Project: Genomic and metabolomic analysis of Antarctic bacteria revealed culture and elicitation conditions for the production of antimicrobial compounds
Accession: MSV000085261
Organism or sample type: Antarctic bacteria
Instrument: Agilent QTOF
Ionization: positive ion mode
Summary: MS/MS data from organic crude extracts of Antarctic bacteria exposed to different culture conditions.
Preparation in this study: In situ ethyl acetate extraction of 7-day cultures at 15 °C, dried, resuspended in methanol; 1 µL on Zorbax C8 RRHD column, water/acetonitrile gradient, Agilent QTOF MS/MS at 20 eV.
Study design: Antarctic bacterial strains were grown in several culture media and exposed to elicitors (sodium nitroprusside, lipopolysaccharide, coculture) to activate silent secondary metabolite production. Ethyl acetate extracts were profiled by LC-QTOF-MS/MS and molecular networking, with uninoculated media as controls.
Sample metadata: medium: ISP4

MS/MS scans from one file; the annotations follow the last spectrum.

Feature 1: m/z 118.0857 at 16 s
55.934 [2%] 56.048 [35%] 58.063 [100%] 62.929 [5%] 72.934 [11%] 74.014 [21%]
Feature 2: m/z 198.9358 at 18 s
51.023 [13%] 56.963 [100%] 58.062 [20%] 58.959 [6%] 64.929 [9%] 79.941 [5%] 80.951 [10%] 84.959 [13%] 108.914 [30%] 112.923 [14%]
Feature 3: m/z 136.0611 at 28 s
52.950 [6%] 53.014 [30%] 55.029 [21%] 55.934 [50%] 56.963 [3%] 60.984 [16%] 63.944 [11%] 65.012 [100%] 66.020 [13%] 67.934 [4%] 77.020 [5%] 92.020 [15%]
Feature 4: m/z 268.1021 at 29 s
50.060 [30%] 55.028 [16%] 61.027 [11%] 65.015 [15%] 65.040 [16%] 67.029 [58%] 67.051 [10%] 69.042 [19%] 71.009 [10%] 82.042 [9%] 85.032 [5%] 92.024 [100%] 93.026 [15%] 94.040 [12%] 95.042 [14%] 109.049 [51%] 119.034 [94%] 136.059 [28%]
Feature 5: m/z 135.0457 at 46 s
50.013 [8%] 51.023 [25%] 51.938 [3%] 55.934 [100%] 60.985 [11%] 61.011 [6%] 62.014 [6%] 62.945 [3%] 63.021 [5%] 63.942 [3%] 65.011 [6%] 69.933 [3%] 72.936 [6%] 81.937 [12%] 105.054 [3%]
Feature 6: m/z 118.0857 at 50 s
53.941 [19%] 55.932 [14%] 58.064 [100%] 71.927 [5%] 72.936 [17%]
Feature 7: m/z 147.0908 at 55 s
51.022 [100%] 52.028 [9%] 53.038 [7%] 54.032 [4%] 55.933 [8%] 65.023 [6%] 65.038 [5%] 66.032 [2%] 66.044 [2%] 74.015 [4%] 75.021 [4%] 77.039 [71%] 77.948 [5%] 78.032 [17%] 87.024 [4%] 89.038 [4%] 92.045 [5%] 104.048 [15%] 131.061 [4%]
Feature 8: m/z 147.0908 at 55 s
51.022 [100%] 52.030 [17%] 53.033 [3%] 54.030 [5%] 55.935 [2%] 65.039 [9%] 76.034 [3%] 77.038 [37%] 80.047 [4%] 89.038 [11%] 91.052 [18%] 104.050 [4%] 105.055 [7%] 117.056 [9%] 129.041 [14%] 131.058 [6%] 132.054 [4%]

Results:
1 (118.0857): Ion formula C5H12NO2+; adduct and structure open. (p = 0.93).
Peaks:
  m/z 58.063 C3H8N+ (C2H4O2 lost)
  m/z 56.048 C3H6N+ (C2H6O2 lost)
2 (198.9358): Unknown.
3 (136.0611): Ion formula C5H6N5+; adduct and structure open.
Peaks:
  m/z 65.012 C3HN2+ (C2H5N3 lost)
  m/z 55.029 C2H3N2+ (C3H3N3 lost)
  m/z 53.014 C2HN2+ (C3H5N3 lost)
4 (268.1021): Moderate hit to Adenosine, Nc1ncnc2c1ncn2C1OC(CO)C(O)C1O; C10H13N5O4 as [M+H]+. The formula is firmer than the structure. Class: Nucleosides, nucleotides, and analogues / Purine nucleosides.
Peaks:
  m/z 92.024 C4H2N3+
  m/z 67.029 C3H3N2+
  m/z 55.028 C2H3N2+
5 (135.0457): No annotation.
6 (118.0857): Ion formula C5H12NO2+; adduct and structure open.
Peaks:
  m/z 58.064 C3H8N+ (C2H4O2 lost)
7 (147.0908): Ion formula C9H11N2+; adduct and structure open.
Peaks:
  m/z 131.061 C8H7N2+ (CH4 lost)
  m/z 104.048 C7H6N+ (C2H5N lost)
  m/z 77.039 C6H5+ (C3H6N2 lost)
  m/z 65.038 C5H5+ (C4H6N2 lost)
  m/z 53.038 C4H5+ (C5H6N2 lost)
  m/z 51.022 C4H3+ (C5H8N2 lost)
8 (147.0908): Ion formula C9H11N2+; adduct and structure open.
Peaks:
  m/z 104.050 C7H6N+ (C2H5N lost)
  m/z 91.052 C7H7+ (C2H4N2 lost)
  m/z 89.038 C7H5+ (C2H6N2 lost)
  m/z 77.038 C6H5+ (C3H6N2 lost)
  m/z 65.039 C5H5+ (C4H6N2 lost)
  m/z 51.022 C4H3+ (C5H8N2 lost)
